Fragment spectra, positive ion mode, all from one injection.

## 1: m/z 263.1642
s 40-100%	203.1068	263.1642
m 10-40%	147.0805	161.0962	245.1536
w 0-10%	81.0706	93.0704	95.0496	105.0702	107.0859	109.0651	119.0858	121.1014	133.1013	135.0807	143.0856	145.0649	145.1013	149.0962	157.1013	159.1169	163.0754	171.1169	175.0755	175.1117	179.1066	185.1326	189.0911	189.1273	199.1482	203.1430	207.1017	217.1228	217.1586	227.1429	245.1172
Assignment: Ion formula C16H23O3+; adduct and structure open. (p = 1.00). Observed at 8.2 min.
Fragment ions: 81.0706: C6H9+ loss of C10H14O3 | 93.0704: C7H9+ loss of C9H14O3 | 95.0496: C6H7O+ loss of C10H16O2 | 105.0702: C8H9+ loss of C8H14O3 | 107.0859: C8H11+ loss of C8H12O3 | 109.0651: C7H9O+ loss of C9H14O2 | 119.0858: C9H11+ loss of C7H12O3 | 135.0807: C9H11O+ loss of C7H12O2 | 143.0856: C11H11+ loss of C5H12O3 | 145.0649: C10H9O+ loss of C6H14O2 | 147.0805: C10H11O+ loss of C6H12O2 | 149.0962: C10H13O+ loss of C6H10O2 | 157.1013: C12H13+ loss of C4H10O3 | 159.1169: C12H15+ loss of C4H8O3 | 161.0962: C11H13O+ loss of C5H10O2 | 163.0754: C10H11O2+ loss of C6H12O | 171.1169: C13H15+ loss of C3H8O3 | 175.0755: C11H11O2+ loss of C5H12O | 175.1117: C12H15O+ loss of C4H8O2 | 179.1066: C11H15O2+ loss of C5H8O | 185.1326: C14H17+ loss of C2H6O3 | 189.0911: C12H13O2+ loss of C4H10O | 189.1273: C13H17O+ loss of C3H6O2 | 199.1482: C15H19+ loss of CH2O2 + H2O | 203.1068: C13H15O2+ loss of C3H8O | 203.1430: C14H19O+ loss of C2H4O2 | 207.1017: C12H15O3+ loss of C4H8 | 217.1228: C14H17O2+ loss of C2H6O | 217.1586: C15H21O+ loss of CH2O2 | 227.1429: C16H19O+ loss of 2 H2O | 245.1536: C16H21O2+ loss of H2O | 263.1642: precursor

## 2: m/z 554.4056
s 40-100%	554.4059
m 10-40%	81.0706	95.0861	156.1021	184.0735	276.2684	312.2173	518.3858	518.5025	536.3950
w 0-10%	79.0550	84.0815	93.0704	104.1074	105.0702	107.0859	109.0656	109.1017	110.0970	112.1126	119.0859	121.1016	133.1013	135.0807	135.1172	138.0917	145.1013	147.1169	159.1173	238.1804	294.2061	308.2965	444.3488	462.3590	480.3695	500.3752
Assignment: Ion C31H56NO7+; neutral C31H55NO7, RDBE 5; structure open. Observed at 8.3 min.
Fragment ions: 79.0550: C6H7+ | 81.0706: C6H9+ | 84.0815: C5H10N+ | 93.0704: C7H9+ | 95.0861: C7H11+ | 104.1074: C5H14NO+ | 105.0702: C8H9+ | 107.0859: C8H11+ | 109.0656: C7H9O+ | 109.1017: C8H13+ | 110.0970: C7H12N+ | 112.1126: C7H14N+ | 119.0859: C9H11+ | 135.0807: C9H11O+ | 135.1172: C10H15+ | 138.0917: C8H12NO+ | 147.1169: C11H15+ | 156.1021: C8H14NO2+ | 159.1173: C12H15+ | 184.0735: C9H12O4+• | 238.1804: C14H24NO2+ | 308.2965: C20H38NO+ | 312.2173: C17H30NO4+ | 444.3488: C28H46NO3+ loss of C3H10O4 | 462.3590: C28H48NO4+ loss of C3H8O3 | 480.3695: C28H50NO5+ loss of C3H6O2 | 500.3752: C31H50NO4+ loss of 3 H2O | 518.3858: C31H52NO5+ loss of 2 H2O | 536.3950: C31H54NO6+ loss of H2O | 554.4059: precursor

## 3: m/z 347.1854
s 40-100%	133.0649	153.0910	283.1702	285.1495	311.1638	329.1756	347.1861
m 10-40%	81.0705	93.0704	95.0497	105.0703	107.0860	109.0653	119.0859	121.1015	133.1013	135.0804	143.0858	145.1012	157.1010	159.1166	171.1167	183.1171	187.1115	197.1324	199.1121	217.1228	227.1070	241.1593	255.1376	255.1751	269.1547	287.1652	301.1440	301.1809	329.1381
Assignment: Ion formula C20H27O5+; adduct and structure open. (p = 1.00). Observed at 8.2 min.
Fragment ions: 81.0705: C6H9+ | 93.0704: C7H9+ | 95.0497: C6H7O+ | 105.0703: C8H9+ | 107.0860: C8H11+ | 109.0653: C7H9O+ | 119.0859: C9H11+ | 133.0649: C9H9O+ | 135.0804: C9H11O+ | 143.0858: C11H11+ | 153.0910: C9H13O2+ loss of C11H14O3 | 157.1010: C12H13+ loss of C8H14O5 | 159.1166: C12H15+ loss of C8H12O5 | 171.1167: C13H15+ loss of C7H12O5 | 183.1171: C14H15+ loss of C6H12O5 | 187.1115: C13H15O+ loss of C7H12O4 | 197.1324: C15H17+ loss of C5H10O5 | 199.1121: C14H15O+ loss of C6H12O4 | 217.1228: C14H17O2+ loss of C6H10O3 | 227.1070: C15H15O2+ loss of C5H12O3 | 241.1593: C17H21O+ loss of C3H6O4 | 255.1751: C18H23O+ loss of C2H4O4 | 269.1547: C18H21O2+ loss of C2H6O3 | 283.1702: C19H23O2+ loss of CH2O2 + H2O | 285.1495: C18H21O3+ loss of C2H6O2 | 287.1652: C18H23O3+ loss of C2H4O2 | 301.1440: C18H21O4+ loss of C2H6O | 301.1809: C19H25O3+ loss of CH2O2 | 329.1756: C20H25O4+ loss of H2O | 347.1861: precursor

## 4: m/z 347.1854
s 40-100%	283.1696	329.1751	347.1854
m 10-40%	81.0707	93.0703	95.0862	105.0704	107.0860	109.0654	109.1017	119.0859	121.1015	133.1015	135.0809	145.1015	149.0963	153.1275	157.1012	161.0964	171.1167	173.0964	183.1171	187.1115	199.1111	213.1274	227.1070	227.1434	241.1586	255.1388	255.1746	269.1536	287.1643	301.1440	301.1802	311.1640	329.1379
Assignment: Ion formula C20H27O5+; adduct and structure open. (p = 1.00). Observed at 8.4 min.
Fragment ions: 81.0707: C6H9+ | 93.0703: C7H9+ | 95.0862: C7H11+ | 105.0704: C8H9+ | 107.0860: C8H11+ | 109.0654: C7H9O+ | 109.1017: C8H13+ | 119.0859: C9H11+ | 135.0809: C9H11O+ | 149.0963: C10H13O+ loss of C10H14O4 | 153.1275: C10H17O+ loss of C10H10O4 | 157.1012: C12H13+ loss of C8H14O5 | 161.0964: C11H13O+ loss of C9H14O4 | 171.1167: C13H15+ loss of C7H12O5 | 173.0964: C12H13O+ loss of C8H14O4 | 183.1171: C14H15+ loss of C6H12O5 | 187.1115: C13H15O+ loss of C7H12O4 | 213.1274: C15H17O+ loss of C5H10O4 | 227.1070: C15H15O2+ loss of C5H12O3 | 227.1434: C16H19O+ loss of C4H8O4 | 241.1586: C17H21O+ loss of C3H6O4 | 255.1388: C17H19O2+ loss of C3H8O3 | 255.1746: C18H23O+ loss of C2H4O4 | 269.1536: C18H21O2+ loss of C2H6O3 | 283.1696: C19H23O2+ loss of CH2O2 + H2O | 287.1643: C18H23O3+ loss of C2H4O2 | 301.1440: C18H21O4+ loss of C2H6O | 301.1802: C19H25O3+ loss of CH2O2 | 329.1751: C20H25O4+ loss of H2O | 347.1854: precursor

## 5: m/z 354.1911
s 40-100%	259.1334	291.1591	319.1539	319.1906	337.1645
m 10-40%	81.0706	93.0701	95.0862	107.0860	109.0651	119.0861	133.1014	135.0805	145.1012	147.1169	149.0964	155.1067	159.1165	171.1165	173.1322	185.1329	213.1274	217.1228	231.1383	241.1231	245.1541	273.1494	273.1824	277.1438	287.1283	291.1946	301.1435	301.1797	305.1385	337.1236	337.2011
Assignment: Ion C18H28NO6+, likely [M+NH4]+ of C18H24O6; structure open. (p = 0.95). Observed at 8.1 min.
Fragment ions: 81.0706: C6H9+ | 93.0701: C7H9+ | 95.0862: C7H11+ | 107.0860: C8H11+ | 109.0651: C7H9O+ | 119.0861: C9H11+ | 135.0805: C9H11O+ | 147.1169: C11H15+ | 149.0964: C10H13O+ | 155.1067: C9H15O2+ loss of C9H13NO4 | 159.1165: C12H15+ loss of C6H13NO6 | 171.1165: C13H15+ loss of C5H13NO6 | 173.1322: C13H17+ loss of C5H11NO6 | 185.1329: C14H17+ loss of C4H11NO6 | 213.1274: C15H17O+ loss of C3H11NO5 | 217.1228: C14H17O2+ loss of C4H11NO4 | 231.1383: C15H19O2+ loss of C3H9NO4 | 241.1231: C16H17O2+ loss of C2H11NO4 | 245.1541: C16H21O2+ loss of C2H7NO4 | 259.1334: C16H19O3+ loss of C2H9NO3 | 273.1494: C17H21O3+ loss of CH7NO3 | 277.1438: C16H21O4+ loss of C2H7NO2 | 287.1283: C17H19O4+ loss of CH9NO2 | 291.1591: C17H23O4+ loss of CH5NO2 | 301.1435: C18H21O4+ loss of 2 H2O + NH3 | 305.1385: C17H21O5+ loss of CH7NO | 337.1645: C18H25O6+ loss of NH3

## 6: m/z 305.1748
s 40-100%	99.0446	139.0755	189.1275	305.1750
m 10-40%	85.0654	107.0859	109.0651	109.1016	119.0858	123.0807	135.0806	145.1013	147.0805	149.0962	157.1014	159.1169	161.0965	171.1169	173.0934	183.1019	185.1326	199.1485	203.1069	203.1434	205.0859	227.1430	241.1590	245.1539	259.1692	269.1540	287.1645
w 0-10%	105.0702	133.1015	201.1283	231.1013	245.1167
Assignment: Ion formula C18H25O4+; adduct and structure open. (p = 1.00). Observed at 8.3 min.
Fragment ions: 85.0654: C5H9O+ | 99.0446: C5H7O2+ | 105.0702: C8H9+ | 107.0859: C8H11+ loss of C10H14O4 | 109.0651: C7H9O+ loss of C11H16O3 | 109.1016: C8H13+ loss of C10H12O4 | 119.0858: C9H11+ loss of C9H14O4 | 123.0807: C8H11O+ loss of C10H14O3 | 135.0806: C9H11O+ loss of C9H14O3 | 139.0755: C8H11O2+ loss of C10H14O2 | 147.0805: C10H11O+ loss of C8H14O3 | 149.0962: C10H13O+ loss of C8H12O3 | 157.1014: C12H13+ loss of C6H12O4 | 159.1169: C12H15+ loss of C6H10O4 | 161.0965: C11H13O+ loss of C7H12O3 | 171.1169: C13H15+ loss of C5H10O4 | 183.1019: C10H15O3+ loss of C8H10O | 185.1326: C14H17+ loss of C4H8O4 | 189.1275: C13H17O+ loss of C5H8O3 | 199.1485: C15H19+ loss of C3H6O4 | 201.1283: C14H17O+ loss of C4H8O3 | 203.1069: C13H15O2+ loss of C5H10O2 | 203.1434: C14H19O+ loss of C4H6O3 | 205.0859: C12H13O3+ loss of C6H12O | 227.1430: C16H19O+ loss of C2H6O3 | 241.1590: C17H21O+ loss of CH2O2 + H2O | 245.1539: C16H21O2+ loss of C2H4O2 | 269.1540: C18H21O2+ loss of 2 H2O | 287.1645: C18H23O3+ loss of H2O | 305.1750: precursor

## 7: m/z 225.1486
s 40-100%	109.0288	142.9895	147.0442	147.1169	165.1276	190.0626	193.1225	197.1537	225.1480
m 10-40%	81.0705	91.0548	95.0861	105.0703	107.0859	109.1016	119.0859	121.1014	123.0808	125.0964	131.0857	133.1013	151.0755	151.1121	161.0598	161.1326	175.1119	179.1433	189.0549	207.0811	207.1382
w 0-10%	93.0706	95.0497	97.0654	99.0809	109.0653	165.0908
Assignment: Ion formula C13H21O3+; adduct and structure open. (p = 1.00). Observed at 8.4 min.
Fragment ions: 81.0705: C6H9+ loss of C7H12O3 | 91.0548: C7H7+ loss of C6H14O3 | 93.0706: C7H9+ loss of C6H12O3 | 95.0497: C6H7O+ loss of C7H14O2 | 95.0861: C7H11+ loss of C6H10O3 | 97.0654: C6H9O+ loss of C7H12O2 | 99.0809: C6H11O+ loss of C7H10O2 | 105.0703: C8H9+ loss of C5H12O3 | 107.0859: C8H11+ loss of C5H10O3 | 109.0288: C6H5O2+ loss of C7H16O | 109.0653: C7H9O+ loss of C6H12O2 | 109.1016: C8H13+ loss of C5H8O3 | 119.0859: C9H11+ loss of C4H10O3 | 123.0808: C8H11O+ loss of C5H10O2 | 125.0964: C8H13O+ loss of C5H8O2 | 131.0857: C10H11+ loss of C3H10O3 | 147.1169: C11H15+ loss of C2H6O3 | 151.0755: C9H11O2+ loss of C4H10O | 151.1121: C10H15O+ loss of C3H6O2 | 161.1326: C12H17+ loss of CH2O2 + H2O | 165.0908: C10H13O2+ loss of C3H8O | 165.1276: C11H17O+ loss of C2H4O2 | 175.1119: C12H15O+ loss of CH6O2 | 179.1433: C12H19O+ loss of CH2O2 | 193.1225: C12H17O2+ loss of CH4O | 197.1537: C12H21O2+ loss of CO | 207.1382: C13H19O2+ loss of H2O | 225.1480: precursor

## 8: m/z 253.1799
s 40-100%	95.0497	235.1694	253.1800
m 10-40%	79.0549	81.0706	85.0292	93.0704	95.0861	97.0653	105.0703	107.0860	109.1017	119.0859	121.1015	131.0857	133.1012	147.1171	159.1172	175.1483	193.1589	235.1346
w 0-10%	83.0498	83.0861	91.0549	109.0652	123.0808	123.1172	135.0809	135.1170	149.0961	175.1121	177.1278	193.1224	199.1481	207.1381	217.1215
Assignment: Ion C15H25O3+, likely [M+H]+ of C15H24O3; structure open. (p = 0.77). Observed at 8.3 min.
Fragment ions: 79.0549: C6H7+ loss of C9H18O3 | 81.0706: C6H9+ loss of C9H16O3 | 83.0498: C5H7O+ loss of C10H18O2 | 83.0861: C6H11+ loss of C9H14O3 | 85.0292: C4H5O2+ loss of C11H20O | 91.0549: C7H7+ loss of C8H18O3 | 93.0704: C7H9+ loss of C8H16O3 | 95.0497: C6H7O+ loss of C9H18O2 | 95.0861: C7H11+ loss of C8H14O3 | 97.0653: C6H9O+ loss of C9H16O2 | 105.0703: C8H9+ loss of C7H16O3 | 107.0860: C8H11+ loss of C7H14O3 | 109.0652: C7H9O+ loss of C8H16O2 | 109.1017: C8H13+ loss of C7H12O3 | 119.0859: C9H11+ loss of C6H14O3 | 123.0808: C8H11O+ loss of C7H14O2 | 123.1172: C9H15+ loss of C6H10O3 | 131.0857: C10H11+ loss of C5H14O3 | 135.0809: C9H11O+ loss of C6H14O2 | 135.1170: C10H15+ loss of C5H10O3 | 147.1171: C11H15+ loss of C4H10O3 | 149.0961: C10H13O+ loss of C5H12O2 | 159.1172: C12H15+ loss of C3H10O3 | 175.1121: C12H15O+ loss of C3H10O2 | 175.1483: C13H19+ loss of C2H6O3 | 177.1278: C12H17O+ loss of C3H8O2 | 193.1224: C12H17O2+ loss of C3H8O | 193.1589: C13H21O+ loss of C2H4O2 | 199.1481: C15H19+ loss of 3 H2O | 207.1381: C13H19O2+ loss of C2H6O | 235.1694: C15H23O2+ loss of H2O | 253.1800: precursor

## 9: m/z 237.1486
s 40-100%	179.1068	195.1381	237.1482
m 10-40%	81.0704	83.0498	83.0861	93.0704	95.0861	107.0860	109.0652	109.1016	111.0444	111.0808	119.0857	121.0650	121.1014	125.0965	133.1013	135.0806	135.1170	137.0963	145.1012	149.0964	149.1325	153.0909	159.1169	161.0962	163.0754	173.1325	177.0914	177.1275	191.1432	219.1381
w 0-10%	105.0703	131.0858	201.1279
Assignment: Ion formula C14H21O3+; adduct and structure open. (p = 1.00). Observed at 8.3 min.
Fragment ions: 81.0704: C6H9+ loss of C8H12O3 | 83.0498: C5H7O+ loss of C9H14O2 | 83.0861: C6H11+ loss of C8H10O3 | 93.0704: C7H9+ loss of C7H12O3 | 95.0861: C7H11+ loss of C7H10O3 | 105.0703: C8H9+ loss of C6H12O3 | 107.0860: C8H11+ loss of C6H10O3 | 109.0652: C7H9O+ loss of C7H12O2 | 109.1016: C8H13+ loss of C6H8O3 | 111.0444: C6H7O2+ loss of C8H14O | 111.0808: C7H11O+ loss of C7H10O2 | 119.0857: C9H11+ loss of C5H10O3 | 121.0650: C8H9O+ loss of C6H12O2 | 125.0965: C8H13O+ loss of C6H8O2 | 131.0858: C10H11+ loss of C4H10O3 | 135.0806: C9H11O+ loss of C5H10O2 | 135.1170: C10H15+ loss of C4H6O3 | 137.0963: C9H13O+ loss of C5H8O2 | 149.0964: C10H13O+ loss of C4H8O2 | 149.1325: C11H17+ loss of C3H4O3 | 153.0909: C9H13O2+ loss of C5H8O | 159.1169: C12H15+ loss of C2H6O3 | 161.0962: C11H13O+ loss of C3H8O2 | 163.0754: C10H11O2+ loss of C4H10O | 173.1325: C13H17+ loss of CH2O2 + H2O | 177.0914: C11H13O2+ loss of C3H8O | 177.1275: C12H17O+ loss of C2H4O2 | 179.1068: C11H15O2+ loss of C3H6O | 191.1432: C13H19O+ loss of CH2O2 | 195.1381: C12H19O2+ loss of C2H2O | 201.1279: C14H17O+ loss of 2 H2O | 219.1381: C14H19O2+ loss of H2O | 237.1482: precursor

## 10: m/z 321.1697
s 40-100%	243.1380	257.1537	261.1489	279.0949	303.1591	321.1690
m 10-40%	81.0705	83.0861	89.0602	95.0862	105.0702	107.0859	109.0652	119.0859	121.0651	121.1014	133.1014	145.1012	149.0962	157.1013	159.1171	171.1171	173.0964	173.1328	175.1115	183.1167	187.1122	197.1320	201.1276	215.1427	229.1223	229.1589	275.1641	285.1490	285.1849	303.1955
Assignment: Ion C18H25O5+, likely [M+H]+ of C18H24O5; structure open. (p = 0.88). Observed at 8.2 min.
Fragment ions: 81.0705: C6H9+ | 83.0861: C6H11+ | 95.0862: C7H11+ | 105.0702: C8H9+ | 107.0859: C8H11+ | 109.0652: C7H9O+ | 119.0859: C9H11+ | 121.0651: C8H9O+ | 149.0962: C10H13O+ loss of C8H12O4 | 157.1013: C12H13+ loss of C6H12O5 | 159.1171: C12H15+ loss of C6H10O5 | 171.1171: C13H15+ loss of C5H10O5 | 173.0964: C12H13O+ loss of C6H12O4 | 173.1328: C13H17+ loss of C5H8O5 | 175.1115: C12H15O+ loss of C6H10O4 | 183.1167: C14H15+ loss of C4H10O5 | 187.1122: C13H15O+ loss of C5H10O4 | 201.1276: C14H17O+ loss of C4H8O4 | 229.1223: C15H17O2+ loss of C3H8O3 | 229.1589: C16H21O+ loss of C2H4O4 | 243.1380: C16H19O2+ loss of C2H6O3 | 257.1537: C17H21O2+ loss of CH2O2 + H2O | 261.1489: C16H21O3+ loss of C2H4O2 | 285.1490: C18H21O3+ loss of 2 H2O | 303.1591: C18H23O4+ loss of H2O | 321.1690: precursor

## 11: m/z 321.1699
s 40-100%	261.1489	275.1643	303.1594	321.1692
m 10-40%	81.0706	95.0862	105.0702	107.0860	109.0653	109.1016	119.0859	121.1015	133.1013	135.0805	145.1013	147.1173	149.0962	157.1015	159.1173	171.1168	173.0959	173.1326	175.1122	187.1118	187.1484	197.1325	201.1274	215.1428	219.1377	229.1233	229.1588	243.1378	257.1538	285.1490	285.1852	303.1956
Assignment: Ion C18H25O5+, likely [M+H]+ of C18H24O5; structure open. (p = 0.80). Observed at 8.4 min.
Fragment ions: 81.0706: C6H9+ | 95.0862: C7H11+ | 105.0702: C8H9+ | 107.0860: C8H11+ | 109.0653: C7H9O+ | 109.1016: C8H13+ | 119.0859: C9H11+ | 135.0805: C9H11O+ loss of C9H14O4 | 147.1173: C11H15+ loss of C7H10O5 | 149.0962: C10H13O+ loss of C8H12O4 | 157.1015: C12H13+ loss of C6H12O5 | 159.1173: C12H15+ loss of C6H10O5 | 171.1168: C13H15+ loss of C5H10O5 | 173.0959: C12H13O+ loss of C6H12O4 | 173.1326: C13H17+ loss of C5H8O5 | 175.1122: C12H15O+ loss of C6H10O4 | 187.1118: C13H15O+ loss of C5H10O4 | 187.1484: C14H19+ loss of C4H6O5 | 197.1325: C15H17+ loss of C3H8O5 | 201.1274: C14H17O+ loss of C4H8O4 | 229.1233: C15H17O2+ loss of C3H8O3 | 229.1588: C16H21O+ loss of C2H4O4 | 257.1538: C17H21O2+ loss of CH2O2 + H2O | 261.1489: C16H21O3+ loss of C2H4O2 | 275.1643: C17H23O3+ loss of CH2O2 | 285.1490: C18H21O3+ loss of 2 H2O | 303.1594: C18H23O4+ loss of H2O | 321.1692: precursor

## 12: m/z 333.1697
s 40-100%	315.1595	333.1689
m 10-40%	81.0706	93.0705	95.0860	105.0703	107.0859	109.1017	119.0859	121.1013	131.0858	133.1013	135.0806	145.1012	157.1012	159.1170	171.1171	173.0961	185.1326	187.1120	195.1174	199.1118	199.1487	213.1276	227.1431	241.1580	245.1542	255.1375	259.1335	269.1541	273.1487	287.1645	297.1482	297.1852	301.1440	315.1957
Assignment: Ion formula C19H25O5+; adduct and structure open. (p = 1.00). Observed at 8.3 min.
Fragment ions: 81.0706: C6H9+ | 93.0705: C7H9+ | 95.0860: C7H11+ | 105.0703: C8H9+ | 107.0859: C8H11+ | 109.1017: C8H13+ | 119.0859: C9H11+ | 131.0858: C10H11+ | 135.0806: C9H11O+ loss of C10H14O4 | 157.1012: C12H13+ loss of C7H12O5 | 159.1170: C12H15+ loss of C7H10O5 | 171.1171: C13H15+ loss of C6H10O5 | 173.0961: C12H13O+ loss of C7H12O4 | 185.1326: C14H17+ loss of C5H8O5 | 187.1120: C13H15O+ loss of C6H10O4 | 195.1174: C15H15+ loss of C4H10O5 | 199.1118: C14H15O+ loss of C5H10O4 | 199.1487: C15H19+ loss of C4H6O5 | 213.1276: C15H17O+ loss of C4H8O4 | 227.1431: C16H19O+ loss of C3H6O4 | 245.1542: C16H21O2+ loss of C3H4O3 | 259.1335: C16H19O3+ loss of C3H6O2 | 269.1541: C18H21O2+ loss of CH2O2 + H2O | 273.1487: C17H21O3+ loss of C2H4O2 | 287.1645: C18H23O3+ loss of CH2O2 | 301.1440: C18H21O4+ loss of CH4O | 315.1595: C19H23O4+ loss of H2O | 333.1689: precursor

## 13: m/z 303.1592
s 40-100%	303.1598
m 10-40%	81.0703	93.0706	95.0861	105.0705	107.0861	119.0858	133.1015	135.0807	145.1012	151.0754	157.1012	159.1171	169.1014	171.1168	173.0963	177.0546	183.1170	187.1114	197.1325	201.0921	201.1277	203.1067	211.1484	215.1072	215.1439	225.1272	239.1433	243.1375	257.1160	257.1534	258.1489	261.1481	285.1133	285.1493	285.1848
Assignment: Ion formula C18H23O4+; adduct and structure open. (p = 1.00). Observed at 8.2 min.
Fragment ions: 81.0703: C6H9+ | 93.0706: C7H9+ | 95.0861: C7H11+ | 105.0705: C8H9+ loss of C10H14O4 | 107.0861: C8H11+ loss of C10H12O4 | 119.0858: C9H11+ loss of C9H12O4 | 135.0807: C9H11O+ loss of C9H12O3 | 151.0754: C9H11O2+ loss of C9H12O2 | 157.1012: C12H13+ loss of C6H10O4 | 159.1171: C12H15+ loss of C6H8O4 | 169.1014: C13H13+ loss of C5H10O4 | 171.1168: C13H15+ loss of C5H8O4 | 173.0963: C12H13O+ loss of C6H10O3 | 177.0546: C10H9O3+ loss of C8H14O | 183.1170: C14H15+ loss of C4H8O4 | 197.1325: C15H17+ loss of C3H6O4 | 201.0921: C13H13O2+ loss of C5H10O2 | 201.1277: C14H17O+ loss of C4H6O3 | 203.1067: C13H15O2+ loss of C5H8O2 | 211.1484: C16H19+ loss of C2H4O4 | 215.1072: C14H15O2+ loss of C4H8O2 | 215.1439: C15H19O+ loss of C3H4O3 | 239.1433: C17H19O+ loss of CH2O2 + H2O | 285.1493: C18H21O3+ loss of H2O | 303.1598: precursor

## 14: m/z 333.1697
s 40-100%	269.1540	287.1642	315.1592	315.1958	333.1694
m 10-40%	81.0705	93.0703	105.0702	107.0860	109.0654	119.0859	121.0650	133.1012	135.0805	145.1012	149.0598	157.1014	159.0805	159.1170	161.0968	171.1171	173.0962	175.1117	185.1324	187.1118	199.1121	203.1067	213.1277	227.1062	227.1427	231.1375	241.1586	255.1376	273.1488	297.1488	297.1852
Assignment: Ion formula C19H25O5+; adduct and structure open. (p = 1.00). Observed at 8.1 min.
Fragment ions: 81.0705: C6H9+ | 93.0703: C7H9+ | 105.0702: C8H9+ | 107.0860: C8H11+ | 109.0654: C7H9O+ | 119.0859: C9H11+ | 121.0650: C8H9O+ | 135.0805: C9H11O+ loss of C10H14O4 | 149.0598: C9H9O2+ loss of C10H16O3 | 157.1014: C12H13+ loss of C7H12O5 | 159.0805: C11H11O+ loss of C8H14O4 | 159.1170: C12H15+ loss of C7H10O5 | 161.0968: C11H13O+ loss of C8H12O4 | 171.1171: C13H15+ loss of C6H10O5 | 173.0962: C12H13O+ loss of C7H12O4 | 175.1117: C12H15O+ loss of C7H10O4 | 185.1324: C14H17+ loss of C5H8O5 | 187.1118: C13H15O+ loss of C6H10O4 | 199.1121: C14H15O+ loss of C5H10O4 | 203.1067: C13H15O2+ loss of C6H10O3 | 213.1277: C15H17O+ loss of C4H8O4 | 241.1586: C17H21O+ loss of C2H4O4 | 269.1540: C18H21O2+ loss of CH2O2 + H2O | 273.1488: C17H21O3+ loss of C2H4O2 | 287.1642: C18H23O3+ loss of CH2O2 | 297.1488: C19H21O3+ loss of 2 H2O | 315.1592: C19H23O4+ loss of H2O | 333.1694: precursor

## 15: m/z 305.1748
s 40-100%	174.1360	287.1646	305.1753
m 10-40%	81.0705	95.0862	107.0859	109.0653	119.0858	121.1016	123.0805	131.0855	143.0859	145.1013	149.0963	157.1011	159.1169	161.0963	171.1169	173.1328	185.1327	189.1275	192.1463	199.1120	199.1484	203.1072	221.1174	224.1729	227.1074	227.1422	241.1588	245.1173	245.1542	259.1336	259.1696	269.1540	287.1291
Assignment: Ion formula C18H25O4+; adduct and structure open. (p = 0.99). Observed at 8.2 min.
Structure candidates for C18H24O4 [M+H]+, most likely first: C=C1CCC(C2CC(=O)OC2=O)C(=O)CCC2C1CC2(C)C, p=0.43 | CC(C)C12OC1C=C1C3(C)CCC(O)CC3CC3OC13C2=O, p=0.05 | CC(C)=C1C(=O)OC2CCC3C(=C(C)C)C(=O)OC3CCC12, p=0.03 | none of these, p=0.49
Fragment ions: 81.0705: C6H9+ | 95.0862: C7H11+ | 107.0859: C8H11+ loss of C10H14O4 | 109.0653: C7H9O+ loss of C11H16O3 | 119.0858: C9H11+ loss of C9H14O4 | 123.0805: C8H11O+ loss of C10H14O3 | 131.0855: C10H11+ loss of C8H14O4 | 143.0859: C11H11+ loss of C7H14O4 | 149.0963: C10H13O+ loss of C8H12O3 | 157.1011: C12H13+ loss of C6H12O4 | 159.1169: C12H15+ loss of C6H10O4 | 161.0963: C11H13O+ loss of C7H12O3 | 171.1169: C13H15+ loss of C5H10O4 | 173.1328: C13H17+ loss of C5H8O4 | 185.1327: C14H17+ loss of C4H8O4 | 189.1275: C13H17O+ loss of C5H8O3 | 199.1120: C14H15O+ loss of C4H10O3 | 199.1484: C15H19+ loss of C3H6O4 | 203.1072: C13H15O2+ loss of C5H10O2 | 221.1174: C13H17O3+ loss of C5H8O | 227.1074: C15H15O2+ loss of C3H10O2 | 241.1588: C17H21O+ loss of CH2O2 + H2O | 245.1173: C15H17O3+ loss of C3H8O | 245.1542: C16H21O2+ loss of C2H4O2 | 259.1336: C16H19O3+ loss of C2H6O | 259.1696: C17H23O2+ loss of CH2O2 | 269.1540: C18H21O2+ loss of 2 H2O | 287.1646: C18H23O3+ loss of H2O | 305.1753: precursor

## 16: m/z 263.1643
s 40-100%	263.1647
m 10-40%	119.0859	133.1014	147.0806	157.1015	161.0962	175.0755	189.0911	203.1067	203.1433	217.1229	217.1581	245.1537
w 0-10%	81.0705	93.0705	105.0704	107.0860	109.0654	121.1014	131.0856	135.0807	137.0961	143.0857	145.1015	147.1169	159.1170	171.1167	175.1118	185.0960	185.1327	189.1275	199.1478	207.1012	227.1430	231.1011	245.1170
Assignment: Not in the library, but it fragments like Damsin (C=C1C(=O)OC2C1CCC(C)C1CCC(=O)C12C) offset by +14.0157 = +CH2. Likely C16H22O3, observed as [M+H]+. The formula is firmer than the structure. Observed at 8.3 min.
Fragment ions: 81.0705: C6H9+ loss of C10H14O3 | 93.0705: C7H9+ loss of C9H14O3 | 105.0704: C8H9+ loss of C8H14O3 | 107.0860: C8H11+ loss of C8H12O3 | 109.0654: C7H9O+ loss of C9H14O2 | 119.0859: C9H11+ loss of C7H12O3 | 131.0856: C10H11+ loss of C6H12O3 | 135.0807: C9H11O+ loss of C7H12O2 | 137.0961: C9H13O+ loss of C7H10O2 | 143.0857: C11H11+ loss of C5H12O3 | 147.0806: C10H11O+ loss of C6H12O2 | 147.1169: C11H15+ loss of C5H8O3 | 157.1015: C12H13+ loss of C4H10O3 | 159.1170: C12H15+ loss of C4H8O3 | 161.0962: C11H13O+ loss of C5H10O2 | 171.1167: C13H15+ loss of C3H8O3 | 175.0755: C11H11O2+ loss of C5H12O | 175.1118: C12H15O+ loss of C4H8O2 | 185.0960: C13H13O+ loss of C3H10O2 | 185.1327: C14H17+ loss of C2H6O3 | 189.0911: C12H13O2+ loss of C4H10O | 189.1275: C13H17O+ loss of C3H6O2 | 203.1067: C13H15O2+ loss of C3H8O | 203.1433: C14H19O+ loss of C2H4O2 | 227.1430: C16H19O+ loss of 2 H2O | 245.1537: C16H21O2+ loss of H2O | 263.1647: precursor

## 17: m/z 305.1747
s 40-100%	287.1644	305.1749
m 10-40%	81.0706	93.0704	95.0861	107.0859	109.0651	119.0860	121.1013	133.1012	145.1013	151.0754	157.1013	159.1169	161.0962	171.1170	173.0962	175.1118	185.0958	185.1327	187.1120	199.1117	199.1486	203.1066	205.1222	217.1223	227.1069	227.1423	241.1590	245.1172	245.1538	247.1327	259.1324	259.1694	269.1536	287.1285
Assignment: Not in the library, but it fragments like parthenolide (C=C1C(=O)OC2C1CCC(C)=CCCC1(C)OC21) offset by +56.0262 = +C3H4O. That gives C18H24O4 ([M+H]+). Treat the relationship as a lead only. Observed at 8.1 min.
Fragment ions: 81.0706: C6H9+ | 93.0704: C7H9+ | 95.0861: C7H11+ | 107.0859: C8H11+ loss of C10H14O4 | 109.0651: C7H9O+ loss of C11H16O3 | 119.0860: C9H11+ loss of C9H14O4 | 151.0754: C9H11O2+ loss of C9H14O2 | 157.1013: C12H13+ loss of C6H12O4 | 159.1169: C12H15+ loss of C6H10O4 | 161.0962: C11H13O+ loss of C7H12O3 | 171.1170: C13H15+ loss of C5H10O4 | 173.0962: C12H13O+ loss of C6H12O3 | 175.1118: C12H15O+ loss of C6H10O3 | 185.0958: C13H13O+ loss of C5H12O3 | 185.1327: C14H17+ loss of C4H8O4 | 187.1120: C13H15O+ loss of C5H10O3 | 199.1117: C14H15O+ loss of C4H10O3 | 203.1066: C13H15O2+ loss of C5H10O2 | 217.1223: C14H17O2+ loss of C4H8O2 | 227.1069: C15H15O2+ loss of C3H10O2 | 241.1590: C17H21O+ loss of CH2O2 + H2O | 245.1172: C15H17O3+ loss of C3H8O | 245.1538: C16H21O2+ loss of C2H4O2 | 259.1694: C17H23O2+ loss of CH2O2 | 269.1536: C18H21O2+ loss of 2 H2O | 287.1644: C18H23O3+ loss of H2O | 305.1749: precursor

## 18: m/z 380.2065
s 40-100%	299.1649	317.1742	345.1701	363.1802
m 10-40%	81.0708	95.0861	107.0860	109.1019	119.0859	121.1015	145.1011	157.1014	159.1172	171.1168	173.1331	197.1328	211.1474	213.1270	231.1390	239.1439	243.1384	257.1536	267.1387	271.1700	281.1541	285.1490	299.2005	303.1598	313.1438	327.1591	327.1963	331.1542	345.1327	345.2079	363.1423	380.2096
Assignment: Ion C20H30NO6+, likely [M+NH4]+ of C20H26O6; structure open. (p = 0.96). Observed at 8.3 min.
Fragment ions: 81.0708: C6H9+ | 95.0861: C7H11+ | 107.0860: C8H11+ | 109.1019: C8H13+ | 119.0859: C9H11+ | 157.1014: C12H13+ | 159.1172: C12H15+ | 171.1168: C13H15+ | 173.1331: C13H17+ | 197.1328: C15H17+ loss of C5H13NO6 | 231.1390: C15H19O2+ loss of C5H11NO4 | 239.1439: C17H19O+ loss of C3H11NO5 | 243.1384: C16H19O2+ loss of C4H11NO4 | 257.1536: C17H21O2+ loss of C3H9NO4 | 267.1387: C18H19O2+ loss of C2H11NO4 | 271.1700: C18H23O2+ loss of C2H7NO4 | 281.1541: C19H21O2+ loss of CH9NO4 | 285.1490: C18H21O3+ loss of C2H9NO3 | 299.1649: C19H23O3+ loss of CH7NO3 | 303.1598: C18H23O4+ loss of C2H7NO2 | 313.1438: C19H21O4+ loss of CH9NO2 | 327.1591: C20H23O4+ loss of 2 H2O + NH3 | 331.1542: C19H23O5+ loss of CH7NO | 345.1701: C20H25O5+ loss of H2O + NH3 | 363.1802: C20H27O6+ loss of NH3 | 380.2096: precursor

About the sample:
Source given for the study: environmental samples
Mass spectrometer: Q Exactive
Preparation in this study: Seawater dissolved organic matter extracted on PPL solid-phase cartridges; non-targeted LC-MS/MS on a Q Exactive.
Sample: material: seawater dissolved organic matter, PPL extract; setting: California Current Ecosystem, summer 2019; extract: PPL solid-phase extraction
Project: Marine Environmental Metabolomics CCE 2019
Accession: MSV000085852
